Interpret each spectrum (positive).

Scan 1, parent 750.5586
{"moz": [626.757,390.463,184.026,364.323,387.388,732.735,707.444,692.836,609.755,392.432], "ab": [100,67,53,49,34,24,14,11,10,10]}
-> Not annotated. Retention 5080 s.

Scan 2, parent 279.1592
{"moz": [149.024,261.058,201.044,109.102,274.079,251.041,150.089,261.217], "ab": [100,18,17,16,14,11,11,11], "ann": ["C8H5O3+ loss of C8H18O","","","C8H13+ loss of C8H10O4","","","",""]}
-> Ion C16H23O4+, likely [M+H]+ of C16H22O4; structure open. Likely class: Benzene and substituted derivatives. Confidence 0.95. Retention 5384 s.
Ranked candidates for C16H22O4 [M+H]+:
  0.35 Dibutyl phthalate, CCCCOC(=O)c1ccccc1C(=O)OCCCC
  0.03 Diisobutyl phthalate, CC(C)COC(=O)c1ccccc1C(=O)OCC(C)C
  0.62 other

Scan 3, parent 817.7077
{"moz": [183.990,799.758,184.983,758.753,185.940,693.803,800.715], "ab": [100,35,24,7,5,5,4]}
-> No confident match or formula. Retention 5197 s.

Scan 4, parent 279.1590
{"moz": [149.023,207.960,109.100,121.937,215.158,183.882,181.146,101.893,153.102,99.020], "ab": [100,16,16,13,12,12,12,12,11,11], "ann": ["C8H5O3+ loss of C8H18O","","C8H13+ loss of C8H10O4","","","","","","",""]}
-> Ion C16H23O4+, likely [M+H]+ of C16H22O4; structure open. Likely class: Benzene and substituted derivatives. Confidence 0.96. Retention 5068 s.
Ranked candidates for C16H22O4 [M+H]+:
  0.30 Dibutyl phthalate, CCCCOC(=O)c1ccccc1C(=O)OCCCC
  0.04 Diisobutyl phthalate, CC(C)COC(=O)c1ccccc1C(=O)OCC(C)C
  0.04 Octyl hydrogen phthalate, CCCCCCCCOC(=O)c1ccccc1C(=O)O
  0.62 other

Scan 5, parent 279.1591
{"moz": [149.024,261.059,261.708,169.011,260.806,213.018,261.108,143.126,135.174], "ab": [100,16,12,12,12,12,11,11,9], "ann": ["C8H5O3+ loss of C8H18O","","","","","","","",""]}
-> Ion C16H23O4+, likely [M+H]+ of C16H22O4; structure open. Likely class: Benzene and substituted derivatives. Confidence 0.90. Retention 4758 s.
Ranked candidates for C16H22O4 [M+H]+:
  0.21 Octyl hydrogen phthalate, CCCCCCCCOC(=O)c1ccccc1C(=O)O
  0.05 Dibutyl phthalate, CCCCOC(=O)c1ccccc1C(=O)OCCCC
  0.05 Diisobutyl phthalate, CC(C)COC(=O)c1ccccc1C(=O)OCC(C)C
  0.69 other

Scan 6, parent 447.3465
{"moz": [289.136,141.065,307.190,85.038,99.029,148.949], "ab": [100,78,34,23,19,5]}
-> No annotation. Retention 4583 s.

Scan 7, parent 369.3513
{"moz": [369.352,147.117,161.133,135.117,175.148,243.211,259.242,109.101,215.180,149.132], "ab": [100,13,13,9,6,6,6,6,5,5], "ann": ["precursor","C11H15+","C12H17+","C10H15+","C13H19+ loss of C14H26","C18H27+ loss of C9H18","C19H31+ loss of C8H14","C8H13+","C16H23+ loss of C11H22","C11H17+"]}
-> Composition C27H45+; not identified further. Likely class: Steroids and steroid derivatives. Confidence 1.00. Retention 4552 s.

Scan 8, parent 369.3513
{"moz": [369.352,161.133,147.117,135.117,175.148,243.211,109.101,259.242,215.180,189.164], "ab": [100,12,12,9,6,6,5,5,5,5], "ann": ["precursor","C12H17+","C11H15+","C10H15+","C13H19+ loss of C14H26","C18H27+ loss of C9H18","C8H13+","C19H31+ loss of C8H14","C16H23+ loss of C11H22","C14H21+ loss of C13H24"]}
-> Composition C27H45+; not identified further. Likely class: Steroids and steroid derivatives. Confidence 1.00. Retention 4612 s.

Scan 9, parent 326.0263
{"moz": [266.990,266.005,224.979], "ab": [100,43,34], "ann": ["C10H7N2O3S2+ loss of C2H5NO","C10H8N3O2S2+ loss of C2H4O2","C8H5N2O2S2+ loss of C4H7NO2"]}
-> C12H12N3O4S2+ fits the precursor and fragments; [M+H]+ of C12H11N3O4S2. Structure not assigned. Retention 4603 s.

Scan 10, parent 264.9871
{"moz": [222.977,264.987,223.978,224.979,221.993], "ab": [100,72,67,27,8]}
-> Not annotated. Retention 4917 s.

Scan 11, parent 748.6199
{"moz": [184.073], "ab": [100], "ann": ["C5H15NO4P+"]}
-> Lipid PC O-34:0 (C42H86NO7P, [M+H]+); chains and positions are not fixed. Confidence 0.95. Retention 4695 s.

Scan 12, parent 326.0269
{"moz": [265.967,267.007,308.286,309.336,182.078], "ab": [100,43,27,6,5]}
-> Unassigned. Retention 5041 s.

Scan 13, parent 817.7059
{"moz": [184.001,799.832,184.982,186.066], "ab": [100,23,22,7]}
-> No confident match or formula. Retention 4881 s.

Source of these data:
Source: Homo sapiens
MS platform: LTQ Orbitrap Velos
Study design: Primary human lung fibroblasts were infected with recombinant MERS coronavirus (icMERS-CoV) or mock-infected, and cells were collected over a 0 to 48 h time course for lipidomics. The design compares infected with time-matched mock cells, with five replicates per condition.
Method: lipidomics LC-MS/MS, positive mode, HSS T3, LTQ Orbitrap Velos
Time: 48 h
Treatment: mock infection (no virus)
Material: primary lung fibroblasts
Project: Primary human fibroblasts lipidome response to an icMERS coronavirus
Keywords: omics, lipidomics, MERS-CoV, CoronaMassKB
